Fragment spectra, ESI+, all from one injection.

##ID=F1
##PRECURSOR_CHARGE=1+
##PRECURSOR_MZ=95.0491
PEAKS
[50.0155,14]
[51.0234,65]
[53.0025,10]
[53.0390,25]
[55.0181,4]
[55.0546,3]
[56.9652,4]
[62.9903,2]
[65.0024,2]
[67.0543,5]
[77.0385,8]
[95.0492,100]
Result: Composition C6H7O+; not identified further. Possibly formed in the source. (p = 1.00). RT = 1.6 min.
Annotated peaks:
m/z 50.0155 C4H2+•
m/z 51.0234 C4H3+
m/z 53.0025 C3HO+
m/z 53.0390 C4H5+
m/z 55.0181 C3H3O+
m/z 67.0543 C5H7+
m/z 77.0385 C6H5+
m/z 95.0492 C6H7O+ precursor

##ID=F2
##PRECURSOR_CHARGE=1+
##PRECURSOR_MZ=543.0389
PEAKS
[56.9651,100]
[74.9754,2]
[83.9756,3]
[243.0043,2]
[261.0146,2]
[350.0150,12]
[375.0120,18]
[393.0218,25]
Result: Unknown. RT = 1.6 min

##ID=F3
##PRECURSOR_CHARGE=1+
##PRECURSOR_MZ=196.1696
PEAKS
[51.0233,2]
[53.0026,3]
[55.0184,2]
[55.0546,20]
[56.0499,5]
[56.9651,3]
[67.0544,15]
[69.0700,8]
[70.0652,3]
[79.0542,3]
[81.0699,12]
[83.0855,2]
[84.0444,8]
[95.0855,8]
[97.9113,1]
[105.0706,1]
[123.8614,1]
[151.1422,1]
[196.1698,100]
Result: Composition C12H22NO+; not identified further. (p = 1.00). RT = 1.7 min.
Annotated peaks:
m/z 51.0233 C4H3+
m/z 53.0026 C3HO+
m/z 55.0184 C3H3O+
m/z 55.0546 C4H7+
m/z 56.0499 C3H6N+
m/z 67.0544 C5H7+
m/z 69.0700 C5H9+
m/z 70.0652 C4H8N+
m/z 79.0542 C6H7+
m/z 81.0699 C6H9+
m/z 83.0855 C6H11+
m/z 84.0444 C4H6NO+
m/z 95.0855 C7H11+
m/z 105.0706 C8H9+
m/z 196.1698 C12H22NO+ precursor

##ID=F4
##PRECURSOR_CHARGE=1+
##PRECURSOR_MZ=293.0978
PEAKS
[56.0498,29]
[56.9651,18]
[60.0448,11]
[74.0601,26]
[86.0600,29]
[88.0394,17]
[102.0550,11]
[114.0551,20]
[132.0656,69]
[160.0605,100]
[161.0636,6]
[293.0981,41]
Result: Putatively EDTA (C10H16N2O8, [M+H]+): O=C(O)CN(CCN(CC(=O)O)CC(=O)O)CC(=O)O. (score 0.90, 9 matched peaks). RT = 1.9 min.
Annotated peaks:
m/z 56.0498 C3H6N+
m/z 60.0448 C2H6NO+
m/z 74.0601 C3H8NO+
m/z 86.0600 C4H8NO+
m/z 88.0394 C3H6NO2+
m/z 102.0550 C4H8NO2+
m/z 114.0551 C5H8NO2+
m/z 132.0656 C5H10NO3+
m/z 160.0605 C6H10NO4+
m/z 293.0981 C10H17N2O8+ precursor

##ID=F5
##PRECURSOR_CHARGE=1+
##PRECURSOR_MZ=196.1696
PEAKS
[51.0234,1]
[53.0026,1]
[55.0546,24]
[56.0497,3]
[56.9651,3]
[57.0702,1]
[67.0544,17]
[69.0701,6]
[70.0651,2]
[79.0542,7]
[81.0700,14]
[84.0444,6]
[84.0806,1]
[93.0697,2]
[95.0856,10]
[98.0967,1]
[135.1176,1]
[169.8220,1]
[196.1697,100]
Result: C12H22NO+; most likely C12H21NO as [M+H]+. No structure assigned. (p = 0.74). RT = 2.1 min.
Possible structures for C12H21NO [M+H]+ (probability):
5-[(E)-oct-1-enyl]pyrrolidin-2-one, CCCCCCC=CC1CCC(=O)N1 (16%)
other (84%)
Annotated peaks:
m/z 51.0234 C4H3+
m/z 53.0026 C3HO+
m/z 55.0546 C4H7+
m/z 56.0497 C3H6N+
m/z 57.0702 C4H9+
m/z 67.0544 C5H7+
m/z 69.0701 C5H9+
m/z 70.0651 C4H8N+
m/z 79.0542 C6H7+
m/z 81.0700 C6H9+
m/z 84.0444 C4H6NO+
m/z 84.0806 C5H10N+
m/z 93.0697 C7H9+
m/z 95.0856 C7H11+
m/z 98.0967 C6H12N+
m/z 135.1176 C10H15+
m/z 196.1697 C12H22NO+ precursor

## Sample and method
Sample origin: Homo sapiens
Mass spectrometer: Q Exactive
Material: plasma
Clinical group: first episode psychosis
Data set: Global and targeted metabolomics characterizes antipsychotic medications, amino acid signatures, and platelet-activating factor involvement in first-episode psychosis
